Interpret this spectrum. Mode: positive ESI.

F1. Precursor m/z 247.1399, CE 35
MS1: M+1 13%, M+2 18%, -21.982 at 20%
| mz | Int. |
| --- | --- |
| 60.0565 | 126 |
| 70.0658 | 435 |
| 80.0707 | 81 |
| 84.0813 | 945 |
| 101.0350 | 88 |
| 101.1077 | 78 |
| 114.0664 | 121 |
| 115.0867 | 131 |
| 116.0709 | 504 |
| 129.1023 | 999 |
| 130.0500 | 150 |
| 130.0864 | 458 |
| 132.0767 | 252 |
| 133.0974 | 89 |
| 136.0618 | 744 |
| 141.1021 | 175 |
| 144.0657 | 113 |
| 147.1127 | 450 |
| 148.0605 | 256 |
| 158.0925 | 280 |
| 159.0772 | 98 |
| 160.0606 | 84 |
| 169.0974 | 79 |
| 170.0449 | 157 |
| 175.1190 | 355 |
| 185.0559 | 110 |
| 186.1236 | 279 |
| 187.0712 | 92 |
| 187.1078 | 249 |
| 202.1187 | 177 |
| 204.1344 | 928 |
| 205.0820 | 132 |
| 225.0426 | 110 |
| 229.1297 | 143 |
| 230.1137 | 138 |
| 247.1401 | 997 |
Likely formula C9H18N4O4 ([M+H]+, ion C9H19N4O4+). Class: Carboxylic acids and derivatives. Eluted at 11.0 min.
Assigned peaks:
- 70.0658 = C4H8N+
- 84.0813 = C5H10N+
- 101.0350 = C3H5N2O2+
- 101.1077 = C5H13N2+
- 114.0664 = C4H8N3O+
- 115.0867 = C5H11N2O+
- 116.0709 = C5H10NO2+
- 129.1023 = C6H13N2O+
- 130.0500 = C5H8NO3+
- 130.0864 = C6H12NO2+
- 132.0767 = C4H10N3O2+
- 133.0974 = C5H13N2O2+
- 141.1021 = C7H13N2O+
- 144.0657 = C6H10NO3+
- 147.1127 = C6H15N2O2+
- 148.0605 = C5H10NO4+
- 158.0925 = C6H12N3O2+
- 159.0772 = C6H11N2O3+
- 160.0606 = C6H10NO4+
- 169.0974 = C8H13N2O2+
- 175.1190 = C6H15N4O2+
- 186.1236 = C8H16N3O2+
- 187.0712 = C7H11N2O4+
- 187.1078 = C8H15N2O3+
- 202.1187 = C8H16N3O3+
- 204.1344 = C8H18N3O3+
- 229.1297 = C9H17N4O3+
- 230.1137 = C9H16N3O4+
- 247.1401 = precursor

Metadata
Organism: Bacteroides thetaiotaomicron
Mass spectrometer: Thermo Q-Exactive HF
Preparation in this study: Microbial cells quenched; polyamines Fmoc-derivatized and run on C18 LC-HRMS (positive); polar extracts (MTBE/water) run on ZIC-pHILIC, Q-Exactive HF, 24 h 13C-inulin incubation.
Sample metadata: time: 24 h; strain: ATCC 29148; material: microbial cells; method: HILIC-HRMS; treatment: 13C-labelled inulin tracer
Data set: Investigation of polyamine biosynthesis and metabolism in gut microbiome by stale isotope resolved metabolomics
